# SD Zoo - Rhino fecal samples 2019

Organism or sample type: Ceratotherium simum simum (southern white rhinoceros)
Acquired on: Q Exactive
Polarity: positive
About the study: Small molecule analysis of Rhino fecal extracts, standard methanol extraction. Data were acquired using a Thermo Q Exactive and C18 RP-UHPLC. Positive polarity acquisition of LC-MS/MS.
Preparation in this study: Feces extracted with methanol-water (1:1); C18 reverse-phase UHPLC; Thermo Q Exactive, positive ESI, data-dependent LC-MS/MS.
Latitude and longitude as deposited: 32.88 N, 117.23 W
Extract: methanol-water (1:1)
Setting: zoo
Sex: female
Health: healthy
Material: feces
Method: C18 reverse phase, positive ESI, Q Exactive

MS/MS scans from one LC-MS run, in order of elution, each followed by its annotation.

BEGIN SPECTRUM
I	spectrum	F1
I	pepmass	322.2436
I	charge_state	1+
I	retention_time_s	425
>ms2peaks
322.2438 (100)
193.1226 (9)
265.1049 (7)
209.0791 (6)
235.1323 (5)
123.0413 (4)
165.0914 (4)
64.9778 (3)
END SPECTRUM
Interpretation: No annotation.

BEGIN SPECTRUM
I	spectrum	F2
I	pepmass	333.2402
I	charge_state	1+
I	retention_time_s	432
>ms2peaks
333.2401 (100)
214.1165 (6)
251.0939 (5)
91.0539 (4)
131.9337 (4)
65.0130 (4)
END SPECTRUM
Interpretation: No annotation.

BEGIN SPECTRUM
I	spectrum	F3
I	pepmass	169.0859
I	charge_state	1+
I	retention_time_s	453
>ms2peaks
109.0649 (100) C7H9O+ (C2H4O2 lost)
123.0805 (46) C8H11O+ (CH2O2 lost)
81.0702 (46) C6H9+ (C3H4O3 lost)
111.0443 (24) C6H7O2+ (C3H6O lost)
127.0755 (18) C7H11O2+ (C2H2O lost)
169.0860 (12) precursor
117.9598 (11)
52.9175 (7)
END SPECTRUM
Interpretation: Ion C9H13O3+, likely [M+H]+ of C9H12O3; structure open.
Possible structures for C9H12O3 [M+H]+ (probability): 3-methyl-2-(3-oxobutyl)-2H-furan-5-one, CC(=O)CCC1OC(=O)C=C1C, p=0.40 | 3,5-dimethyl-5-(2-oxopropyl)furan-2-one, CC(=O)CC1(C)C=C(C)C(=O)O1, p=0.10 | CC(=O)CCC1=C(C)COC1=O (in silico), p=0.05 | none of these, p=0.45

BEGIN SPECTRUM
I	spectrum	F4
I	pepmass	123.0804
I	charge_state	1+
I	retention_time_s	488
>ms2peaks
123.0806 (100) precursor
79.0182 (16) C5H3O+ (C3H8 lost)
88.0233 (9)
72.9375 (7)
81.0702 (6) C6H9+ (C2H2O lost)
95.0857 (5) C7H11+ (CO lost)
56.9654 (5)
67.0547 (4) C5H7+ (C3H4O lost)
90.9479 (4)
70.0131 (3)
83.0606 (1)
100.0245 (1)
107.0606 (1)
113.9634 (1)
105.0702 (1) C8H9+ (H2O lost)
79.0545 (1) C6H7+ (C2H4O lost)
108.9584 (1)
55.9350 (1)
55.0547 (1) C4H7+ (C4H4O lost)
108.0570 (1)
95.0492 (1)
93.0700 (1)
END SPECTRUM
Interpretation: Ion C8H11O+, likely [M+H]+ of C8H10O; structure open.

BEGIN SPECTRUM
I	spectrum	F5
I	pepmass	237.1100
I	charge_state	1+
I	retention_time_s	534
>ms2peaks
237.1100 (100) precursor
179.0686 (40) C8H12NaO3+ (C3H6O lost)
123.0417 (9) C5H8NaO2+ (C6H10O2 lost)
179.1077 (8) C11H15O2+ (H3NaO2 lost)
172.9901 (6)
139.8676 (6)
138.9835 (5)
END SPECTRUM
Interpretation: Composition C11H18NaO4+; not identified further.

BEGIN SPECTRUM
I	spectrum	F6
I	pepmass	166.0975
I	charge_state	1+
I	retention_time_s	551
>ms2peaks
124.0872 (100) C6H10N3+ (C2H2O lost)
166.0975 (36) precursor
148.0872 (22) C8H10N3+ (H2O lost)
115.9641 (19)
107.0605 (14) C6H7N2+ (C2H5NO lost)
83.0606 (13) C4H7N2+ (C4H5NO lost)
123.0806 (13)
133.9748 (12)
116.9722 (9)
125.0822 (7)
95.0856 (7) C7H11+ (CHN3O lost)
121.1011 (6)
84.0447 (6) C4H6NO+ (C4H6N2 lost)
125.0899 (5)
146.1323 (5)
96.1332 (5)
125.0713 (5) C6H9N2O+ (C2H3N lost)
109.0648 (5)
84.9460 (4)
77.9973 (4) C4NO+ (C4H12N2 lost)
57.9352 (4)
END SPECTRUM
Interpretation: Ion C8H12N3O+, likely [M+H]+ of C8H11N3O; structure open.

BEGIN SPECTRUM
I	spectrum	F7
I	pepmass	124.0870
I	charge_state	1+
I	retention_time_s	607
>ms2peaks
124.0871 (100) precursor
83.0606 (5) C4H7N2+ (C2H3N lost)
81.0701 (2)
107.0604 (2) C6H7N2+ (NH3 lost)
95.0855 (1)
END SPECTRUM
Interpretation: Composition C6H10N3+; not identified further.

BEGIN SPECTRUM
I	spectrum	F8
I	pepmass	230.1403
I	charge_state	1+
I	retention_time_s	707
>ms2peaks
230.1405 (100) precursor
148.0871 (16) C8H10N3+ (C4H6N2 lost)
124.0871 (6) C6H10N3+ (C6H6N2 lost)
189.1139 (6) C10H13N4+ (C2H3N lost)
211.1263 (4)
58.0656 (3) C3H8N+ (C9H8N4 lost)
82.0654 (3) C5H8N+ (C7H8N4 lost)
132.9877 (2)
107.0609 (2) C6H7N2+ (C6H9N3 lost)
172.0879 (2) C10H10N3+ (C2H6N2 lost)
215.8944 (1)
86.8868 (1)
END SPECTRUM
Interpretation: Composition C12H16N5+; not identified further. Class: Diazines.

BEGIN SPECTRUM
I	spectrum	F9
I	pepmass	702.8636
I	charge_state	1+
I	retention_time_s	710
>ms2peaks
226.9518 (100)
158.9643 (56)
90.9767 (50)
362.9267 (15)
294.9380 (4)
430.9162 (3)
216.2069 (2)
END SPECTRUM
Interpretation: No confident match or formula.

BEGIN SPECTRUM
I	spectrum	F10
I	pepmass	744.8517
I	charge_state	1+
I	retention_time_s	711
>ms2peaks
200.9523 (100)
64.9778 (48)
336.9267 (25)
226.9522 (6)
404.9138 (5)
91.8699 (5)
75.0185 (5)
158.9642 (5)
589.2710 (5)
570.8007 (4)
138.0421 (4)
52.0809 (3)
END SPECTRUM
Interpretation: No confident match or formula.
